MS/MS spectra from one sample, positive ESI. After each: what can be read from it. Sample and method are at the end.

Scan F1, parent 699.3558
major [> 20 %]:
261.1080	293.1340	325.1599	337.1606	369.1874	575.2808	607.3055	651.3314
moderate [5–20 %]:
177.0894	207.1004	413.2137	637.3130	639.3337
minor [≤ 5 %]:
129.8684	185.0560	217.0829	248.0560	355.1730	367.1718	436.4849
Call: Assigned ions: 639.3337 C34H40FN10O2+, 261.1080 C19H14F+, 177.0894 C7H9N6+. C36H44FN10O4+ fits the precursor and fragments; [M+H]+ of C36H43FN10O4. Structure not assigned. RT = 364 s

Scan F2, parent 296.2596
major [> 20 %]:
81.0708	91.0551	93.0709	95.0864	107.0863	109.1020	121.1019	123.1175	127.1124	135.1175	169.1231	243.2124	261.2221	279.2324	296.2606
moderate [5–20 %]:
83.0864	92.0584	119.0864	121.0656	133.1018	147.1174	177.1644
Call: The ion is C18H34NO2+. RT = 367 s

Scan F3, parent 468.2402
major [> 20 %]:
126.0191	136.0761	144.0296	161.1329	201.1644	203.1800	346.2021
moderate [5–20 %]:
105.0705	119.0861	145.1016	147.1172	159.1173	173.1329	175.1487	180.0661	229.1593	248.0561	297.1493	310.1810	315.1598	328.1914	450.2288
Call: Fragments: 346.2021 C20H28NO4+, 144.0296 C5H6NO4+, 136.0761 C8H10NO+, 126.0191 C5H4NO3+. The ion is C27H34NO6+. RT = 368 s

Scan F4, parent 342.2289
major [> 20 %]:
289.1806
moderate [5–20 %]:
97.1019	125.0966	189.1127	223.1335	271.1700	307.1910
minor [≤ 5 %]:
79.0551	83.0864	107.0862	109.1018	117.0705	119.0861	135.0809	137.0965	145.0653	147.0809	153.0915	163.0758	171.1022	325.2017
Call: The ion is C18H32NO5+. RT = 370 s

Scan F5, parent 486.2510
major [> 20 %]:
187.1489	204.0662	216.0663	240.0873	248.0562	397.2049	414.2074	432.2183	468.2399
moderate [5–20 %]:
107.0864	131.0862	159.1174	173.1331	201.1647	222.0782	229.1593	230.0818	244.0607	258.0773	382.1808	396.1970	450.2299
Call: Fragments: 468.2399 C27H34NO6+, 248.0562 C12H10NO5+. The ion is C27H36NO7+. RT = 370 s

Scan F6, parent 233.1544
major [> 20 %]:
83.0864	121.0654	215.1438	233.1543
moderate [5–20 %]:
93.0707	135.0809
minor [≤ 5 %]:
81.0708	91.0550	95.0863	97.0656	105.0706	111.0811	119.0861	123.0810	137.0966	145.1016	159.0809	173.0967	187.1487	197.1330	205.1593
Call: Main product ions: 215.1438 C15H19O+, 121.0654 C8H9O+, 83.0864 C6H11+. The ion is C15H21O2+. RT = 372 s

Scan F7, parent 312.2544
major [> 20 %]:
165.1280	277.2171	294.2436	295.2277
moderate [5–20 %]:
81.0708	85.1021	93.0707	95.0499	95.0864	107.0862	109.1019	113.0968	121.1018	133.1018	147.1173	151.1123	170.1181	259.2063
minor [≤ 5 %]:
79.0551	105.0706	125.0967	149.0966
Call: Assigned ions: 295.2277 C18H31O3+, 294.2436 C18H32NO2+, 277.2171 C18H29O2+, 165.1280 C11H17O+, 113.0968 C7H13O+, 85.1021 C6H13+. The ion is C18H34NO3+. RT = 372 s

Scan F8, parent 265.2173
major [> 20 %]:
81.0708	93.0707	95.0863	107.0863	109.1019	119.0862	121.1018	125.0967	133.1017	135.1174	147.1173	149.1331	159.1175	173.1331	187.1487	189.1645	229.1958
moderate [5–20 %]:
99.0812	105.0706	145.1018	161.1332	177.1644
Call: Fragments: 229.1958 C17H25+, 189.1645 C14H21+, 107.0863 C8H11+, 95.0863 C7H11+. The ion is C17H29O2+. RT = 373 s

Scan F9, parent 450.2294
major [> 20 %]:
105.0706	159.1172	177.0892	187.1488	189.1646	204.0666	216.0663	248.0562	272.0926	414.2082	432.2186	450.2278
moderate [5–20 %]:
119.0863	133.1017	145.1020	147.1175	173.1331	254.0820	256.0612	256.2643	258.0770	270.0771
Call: The ion is C27H32NO5+. RT = 374 s

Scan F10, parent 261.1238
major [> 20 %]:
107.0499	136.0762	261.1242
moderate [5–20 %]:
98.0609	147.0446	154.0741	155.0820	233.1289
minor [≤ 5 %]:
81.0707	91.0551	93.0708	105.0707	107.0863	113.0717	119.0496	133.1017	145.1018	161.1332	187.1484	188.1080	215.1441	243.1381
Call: Level 3: C14H16N2O3 | [M+H]+ | cyclo(tyrosyl-prolyl) or isomer | Oc1ccc(CC2N=C(O)C3CCCN3C2=O)cc1. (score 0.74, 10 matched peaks). RT = 375 s

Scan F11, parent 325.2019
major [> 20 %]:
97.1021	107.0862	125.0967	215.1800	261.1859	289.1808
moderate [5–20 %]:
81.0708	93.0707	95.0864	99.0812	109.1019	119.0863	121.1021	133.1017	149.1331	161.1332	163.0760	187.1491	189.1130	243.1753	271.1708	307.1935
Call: Main product ions: 289.1808 C18H25O3+, 261.1859 C17H25O2+. Ion C18H29O5+, likely [M+H]+ of C18H28O5; structure open. RT = 376 s

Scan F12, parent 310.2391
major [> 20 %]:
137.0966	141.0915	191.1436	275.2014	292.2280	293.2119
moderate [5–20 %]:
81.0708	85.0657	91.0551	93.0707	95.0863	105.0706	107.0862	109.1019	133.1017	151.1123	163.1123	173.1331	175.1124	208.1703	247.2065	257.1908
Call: The ion is C18H32NO3+. RT = 377 s

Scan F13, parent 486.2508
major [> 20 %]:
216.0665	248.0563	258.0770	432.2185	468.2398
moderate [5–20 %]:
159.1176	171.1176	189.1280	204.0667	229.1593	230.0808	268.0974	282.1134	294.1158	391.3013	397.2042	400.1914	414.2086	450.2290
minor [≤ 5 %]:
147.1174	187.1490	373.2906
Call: Fragments: 468.2398 C27H34NO6+, 432.2185 C27H30NO4+, 258.0770 C14H12NO4+, 248.0563 C12H10NO5+. The ion is C27H36NO7+. RT = 377 s

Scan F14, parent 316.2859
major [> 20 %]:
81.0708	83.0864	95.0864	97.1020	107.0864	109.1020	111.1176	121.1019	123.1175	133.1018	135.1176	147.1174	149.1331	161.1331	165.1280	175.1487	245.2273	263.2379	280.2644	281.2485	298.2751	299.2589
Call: The ion is C18H38NO3+. RT = 381 s

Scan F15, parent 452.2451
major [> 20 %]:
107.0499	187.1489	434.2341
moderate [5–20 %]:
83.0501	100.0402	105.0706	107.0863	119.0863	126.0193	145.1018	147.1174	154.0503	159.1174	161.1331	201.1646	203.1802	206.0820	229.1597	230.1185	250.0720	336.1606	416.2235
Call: The ion is C27H34NO5+. RT = 381 s

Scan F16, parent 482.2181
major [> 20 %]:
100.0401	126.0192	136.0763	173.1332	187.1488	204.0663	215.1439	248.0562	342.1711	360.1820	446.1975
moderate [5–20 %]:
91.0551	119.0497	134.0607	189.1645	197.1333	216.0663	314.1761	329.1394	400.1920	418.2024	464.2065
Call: The ion is C27H32NO7+. RT = 382 s

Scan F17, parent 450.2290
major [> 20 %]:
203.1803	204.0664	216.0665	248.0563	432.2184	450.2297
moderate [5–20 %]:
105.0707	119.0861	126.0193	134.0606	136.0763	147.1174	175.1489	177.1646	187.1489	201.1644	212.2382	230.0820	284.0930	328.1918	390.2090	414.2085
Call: Fragment formulas: 248.0563 C12H10NO5+, 204.0664 C11H10NO3+. The ion is C27H32NO5+. RT = 385 s

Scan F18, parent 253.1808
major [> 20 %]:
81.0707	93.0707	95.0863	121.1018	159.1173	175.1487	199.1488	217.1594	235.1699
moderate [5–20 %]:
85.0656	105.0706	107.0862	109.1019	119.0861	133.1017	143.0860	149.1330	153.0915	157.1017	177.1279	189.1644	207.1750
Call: Ion C15H25O3+, likely [M+H]+ of C15H24O3; structure open. RT = 385 s.
Structure candidates for C15H24O3 [M+H]+, most likely first: tricinonoic acid, C=C(C=CC(CCC(C)=O)C(C)C)CCC(=O)O (15%); 7-methylidene-10-oxo-4-propan-2-ylundec-5-enoic acid, C=C(C=CC(CCC(=O)O)C(C)C)CCC(C)=O (8%); something else (77%)

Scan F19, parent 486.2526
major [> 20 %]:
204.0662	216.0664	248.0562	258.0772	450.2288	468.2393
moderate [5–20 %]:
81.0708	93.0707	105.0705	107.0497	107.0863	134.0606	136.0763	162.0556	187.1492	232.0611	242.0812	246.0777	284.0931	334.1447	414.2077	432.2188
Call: Fragments: 248.0562 C12H10NO5+, 204.0662 C11H10NO3+. Ion C27H36NO7+, likely [M+H]+ of C27H35NO7; structure open. RT = 385 s

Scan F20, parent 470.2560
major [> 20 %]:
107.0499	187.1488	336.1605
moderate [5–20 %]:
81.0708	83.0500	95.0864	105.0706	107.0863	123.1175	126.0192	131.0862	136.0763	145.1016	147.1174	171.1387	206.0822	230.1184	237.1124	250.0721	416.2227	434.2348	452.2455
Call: Peaks explained: 452.2455 C27H34NO5+, 336.1605 C21H22NO3+, 250.0721 C12H12NO5+, 230.1184 C14H16NO2+, 187.1488 C14H19+, 107.0499 C7H7O+. The ion is C27H36NO6+. RT = 386 s

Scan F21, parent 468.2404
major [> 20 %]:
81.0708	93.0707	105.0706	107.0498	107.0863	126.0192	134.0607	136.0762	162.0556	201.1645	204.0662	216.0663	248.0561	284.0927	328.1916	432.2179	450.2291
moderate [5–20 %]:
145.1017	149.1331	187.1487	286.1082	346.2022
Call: The ion is C27H34NO6+. RT = 387 s

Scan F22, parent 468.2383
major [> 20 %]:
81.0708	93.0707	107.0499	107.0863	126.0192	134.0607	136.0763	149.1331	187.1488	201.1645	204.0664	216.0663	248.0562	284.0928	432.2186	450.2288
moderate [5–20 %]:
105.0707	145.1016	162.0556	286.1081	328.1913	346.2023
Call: Ion C27H34NO6+, likely [M+H]+ of C27H33NO6; structure open. RT = 388 s

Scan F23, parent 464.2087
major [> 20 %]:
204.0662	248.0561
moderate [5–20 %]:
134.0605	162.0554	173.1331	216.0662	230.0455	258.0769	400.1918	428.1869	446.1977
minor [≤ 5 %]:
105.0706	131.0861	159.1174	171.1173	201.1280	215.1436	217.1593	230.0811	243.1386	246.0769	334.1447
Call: The ion is C27H30NO6+. RT = 390 s

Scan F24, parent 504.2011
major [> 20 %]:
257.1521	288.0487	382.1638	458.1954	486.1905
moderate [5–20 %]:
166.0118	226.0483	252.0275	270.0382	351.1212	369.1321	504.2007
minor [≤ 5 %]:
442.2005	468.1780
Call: Fragment formulas: 486.1905 C27H29NNaO6+, 458.1954 C26H29NNaO5+, 257.1521 C15H22NaO2+. Ion C27H31NNaO7+, likely [M+Na]+ of C27H31NO7; structure open. RT = 390 s

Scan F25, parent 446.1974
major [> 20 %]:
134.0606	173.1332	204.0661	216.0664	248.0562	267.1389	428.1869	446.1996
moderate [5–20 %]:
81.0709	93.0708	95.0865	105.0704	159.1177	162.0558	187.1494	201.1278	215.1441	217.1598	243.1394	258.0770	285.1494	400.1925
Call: Best ion formula, uncertain: C27H28NO5+. RT = 392 s

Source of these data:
Organisms in the study include: Epicoccum, Bacillus
Acquired on: Q Exactive
Study design: Crude extracts of fungal and bacterial strains isolated from citrus trees under high citrus greening (HLB) pressure were profiled by LC-MS. All strains inhibited Liberibacter crescens in vitro. The design has no replicated comparison groups.
Preparation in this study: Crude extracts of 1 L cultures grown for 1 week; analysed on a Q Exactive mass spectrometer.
Run details: time: 1 week; material: crude extract of culture; setting: light
Project: Florida Citrus Strains crude extracts - 02212020
Keywords: citrus
